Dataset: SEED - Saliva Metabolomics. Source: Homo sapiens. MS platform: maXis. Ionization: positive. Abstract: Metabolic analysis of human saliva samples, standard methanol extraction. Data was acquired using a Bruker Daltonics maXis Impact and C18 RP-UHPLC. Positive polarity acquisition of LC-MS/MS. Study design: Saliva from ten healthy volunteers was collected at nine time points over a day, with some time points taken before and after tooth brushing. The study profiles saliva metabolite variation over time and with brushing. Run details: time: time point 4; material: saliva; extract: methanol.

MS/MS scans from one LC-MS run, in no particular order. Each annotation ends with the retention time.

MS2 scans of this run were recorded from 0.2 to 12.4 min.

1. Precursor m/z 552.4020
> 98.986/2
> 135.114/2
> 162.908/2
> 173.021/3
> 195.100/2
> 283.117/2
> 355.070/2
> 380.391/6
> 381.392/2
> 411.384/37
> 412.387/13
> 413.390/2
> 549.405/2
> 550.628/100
lysophosphatidylethanolamine; LPE 23:0; C28H58NO7P; [M+H]+. Branching and the place of the chain on the backbone are not determined. Eluted at 8.8 min.
Assigned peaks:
  380.391: C25H50NO+ loss of C3H9O6P
  411.384: C26H51O3+ loss of C2H8NO4P

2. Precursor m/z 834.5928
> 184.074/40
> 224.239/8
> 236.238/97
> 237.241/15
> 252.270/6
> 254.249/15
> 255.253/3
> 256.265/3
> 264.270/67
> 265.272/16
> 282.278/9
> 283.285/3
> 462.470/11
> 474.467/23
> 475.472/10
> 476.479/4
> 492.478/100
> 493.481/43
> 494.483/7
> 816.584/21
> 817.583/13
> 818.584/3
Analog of Hex2Cer 34:1;O2; mass difference -28.0313, -C2H4. So [M+H]+ of C44H83NO13. Most simply C2H4 fewer (chain two carbons shorter), position undetermined. The formula is firmer than the structure. Eluted at 8.9 min.
Assigned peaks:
  224.239: C15H30N+
  236.238: C16H30N+
  252.270: C17H34N+
  254.249: C16H32NO+
  256.265: C16H34NO+
  264.270: C18H34N+
  462.470: C31H60NO+
  474.467: C32H60NO+
  492.478: C32H62NO2+
  816.584: C44H82NO12+ loss of H2O

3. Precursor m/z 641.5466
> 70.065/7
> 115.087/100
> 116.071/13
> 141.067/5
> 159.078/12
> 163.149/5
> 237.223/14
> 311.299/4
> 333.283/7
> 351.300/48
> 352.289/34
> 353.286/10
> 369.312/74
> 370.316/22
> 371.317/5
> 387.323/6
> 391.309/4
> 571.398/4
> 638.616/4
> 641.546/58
C37H73N2O6+; most likely C37H72N2O6 as [M+H]+. No structure assigned. Likely class: Carboxylic acids and derivatives. Eluted at 8.7 min.
Ranked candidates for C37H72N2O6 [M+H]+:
  CCCCCCCCCCCCCC(O)CC(=O)OC(CCCCCCCCCCCCC)CC(=O)NC(CCCN)C(=O)O (in silico) (0.12)
  CC(C)CCCCCCCCCCC(O)CC(=O)OC(CCCCCCCCCCC(C)C)CC(=O)NC(CCCN)C(=O)O (in silico) (0.05)
  other (0.83)
Assigned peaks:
  70.065: C4H8N+
  115.087: C5H11N2O+
  116.071: C5H10NO2+
  141.067: C6H9N2O2+
  159.078: C6H11N2O3+
  163.149: C12H19+
  237.223: C16H29O+
  351.300: C21H39N2O2+
  352.289: C24H36N2+•
  369.312: C21H41N2O3+
  387.323: C21H43N2O4+
  641.546: C37H73N2O6+ precursor

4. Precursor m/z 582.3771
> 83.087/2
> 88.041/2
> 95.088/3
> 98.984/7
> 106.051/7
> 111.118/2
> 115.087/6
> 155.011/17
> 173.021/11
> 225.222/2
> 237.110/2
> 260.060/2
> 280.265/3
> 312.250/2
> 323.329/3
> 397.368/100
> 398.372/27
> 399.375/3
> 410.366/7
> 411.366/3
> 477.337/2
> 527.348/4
The ion is C28H57NO9P+. Likely class: Glycerophospholipids. Eluted at 8.5 min.
Assigned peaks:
  98.984: H4O4P+
  106.051: C3H8NO3+
  155.011: C3H8O5P+
  173.021: C3H10O6P+
  397.368: C25H49O3+ loss of C3H8NO6P
  410.366: C25H48NO3+ loss of C3H9O6P

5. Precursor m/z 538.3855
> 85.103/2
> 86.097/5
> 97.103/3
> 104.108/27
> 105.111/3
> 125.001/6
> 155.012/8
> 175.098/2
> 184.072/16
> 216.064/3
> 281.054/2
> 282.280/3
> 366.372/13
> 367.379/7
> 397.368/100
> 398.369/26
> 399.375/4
The ion is C27H57NO7P+. Likely class: Glycerophospholipids. Eluted at 8.4 min.
Assigned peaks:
  86.097: C5H12N+
  104.108: C5H14NO+
  125.001: C2H6O4P+
  155.012: C3H8O5P+
  366.372: C24H48NO+ loss of C3H9O6P
  397.368: C25H49O3+ loss of C2H8NO4P

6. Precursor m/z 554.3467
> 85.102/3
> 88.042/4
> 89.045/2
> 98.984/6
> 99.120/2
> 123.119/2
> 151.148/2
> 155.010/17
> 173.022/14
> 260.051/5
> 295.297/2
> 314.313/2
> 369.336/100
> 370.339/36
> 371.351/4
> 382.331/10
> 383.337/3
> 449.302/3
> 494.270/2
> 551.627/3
The ion is C26H53NO9P+. Likely class: Glycerophospholipids. Eluted at 7.8 min.
Assigned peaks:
  98.984: H4O4P+
  155.010: C3H8O5P+
  173.022: C3H10O6P+
  369.336: C23H45O3+ loss of C3H8NO6P
  382.331: C23H44NO3+ loss of C3H9O6P

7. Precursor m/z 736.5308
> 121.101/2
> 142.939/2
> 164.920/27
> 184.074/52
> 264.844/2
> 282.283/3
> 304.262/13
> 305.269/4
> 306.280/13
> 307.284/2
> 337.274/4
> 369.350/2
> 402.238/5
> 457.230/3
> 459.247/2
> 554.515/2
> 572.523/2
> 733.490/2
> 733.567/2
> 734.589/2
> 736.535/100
Lipid: PC O-34:6 (C42H74NO7P, [M+H]+). Eluted at 9.4 min.
Assigned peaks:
  184.074: C5H15NO4P+
  305.269: C17H37O4+
  306.280: C20H36NO+
  337.274: C21H37O3+
  554.515: C34H68NO4+ loss of C8H7O3P
  736.535: C42H75NO7P+ precursor

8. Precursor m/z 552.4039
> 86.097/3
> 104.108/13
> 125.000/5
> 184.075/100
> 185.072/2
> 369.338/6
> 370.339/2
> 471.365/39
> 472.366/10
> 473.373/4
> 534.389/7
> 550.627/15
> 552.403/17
Fragments are those of a lysophosphatidylcholine. Mass fits LPC 20:0, C28H58NO7P, as [M+H]+. Eluted at 8.0 min.
Assigned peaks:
  104.108: C5H14NO+
  125.000: C2H6O4P+
  184.075: C5H15NO4P+
  369.338: C23H45O3+ loss of C5H14NO4P
  471.365: C27H52O4P+ loss of CH7NO3
  552.403: C28H59NO7P+ precursor

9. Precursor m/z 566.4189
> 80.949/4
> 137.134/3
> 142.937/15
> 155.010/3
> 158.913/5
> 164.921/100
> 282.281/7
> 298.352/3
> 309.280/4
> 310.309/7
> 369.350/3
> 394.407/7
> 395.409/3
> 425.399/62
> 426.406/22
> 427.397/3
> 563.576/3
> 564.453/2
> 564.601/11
LPE 24:0, C29H60NO7P, [M+H]+; lysophosphatidylethanolamine by its class-specific fragments. Eluted at 9.4 min.
Assigned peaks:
  282.281: C18H36NO+
  394.407: C26H52NO+ loss of C3H9O6P
  425.399: C27H53O3+ loss of C2H8NO4P

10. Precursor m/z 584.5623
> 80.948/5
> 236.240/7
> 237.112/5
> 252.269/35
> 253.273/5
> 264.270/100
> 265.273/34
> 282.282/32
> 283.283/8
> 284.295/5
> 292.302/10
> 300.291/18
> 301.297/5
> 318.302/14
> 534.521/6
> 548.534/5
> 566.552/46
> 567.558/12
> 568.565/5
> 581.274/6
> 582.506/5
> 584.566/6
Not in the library, but it fragments like Cer 36:1;O2 offset by +18.0106 = +H2O. That gives C36H74NO4+. The link is tentative. Eluted at 11.0 min.
Assigned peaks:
  252.269: C17H34N+
  264.270: C18H34N+
  282.282: C18H36NO+
  284.295: C18H38NO+
  300.291: C18H38NO2+
  566.552: C36H72NO3+ loss of H2O
  584.566: C36H74NO4+ precursor

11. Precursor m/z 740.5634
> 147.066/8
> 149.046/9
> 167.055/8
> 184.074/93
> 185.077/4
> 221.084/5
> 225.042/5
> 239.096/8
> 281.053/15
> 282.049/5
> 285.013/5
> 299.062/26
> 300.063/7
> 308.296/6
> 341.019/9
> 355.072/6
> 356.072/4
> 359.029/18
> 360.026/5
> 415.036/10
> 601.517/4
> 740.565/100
ether phosphatidylcholine; PC O-34:4; C42H78NO7P; [M+H]+. Only the total of carbons and double bonds is known. Eluted at 9.9 min.
Assigned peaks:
  147.066: C6H11O4+
  184.074: C5H15NO4P+
  300.063: C12H15NO6P+
  308.296: C20H38NO+
  740.565: C42H79NO7P+ precursor

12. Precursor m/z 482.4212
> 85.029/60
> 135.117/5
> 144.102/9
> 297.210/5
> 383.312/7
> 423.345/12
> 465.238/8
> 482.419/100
Lipid: CAR 22:1 (C29H55NO4, [M+H]+). Eluted at 7.9 min.
Assigned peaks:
  85.029: C4H5O2+
  135.117: C10H15+
  144.102: C7H14NO2+
  482.419: C29H56NO4+ precursor
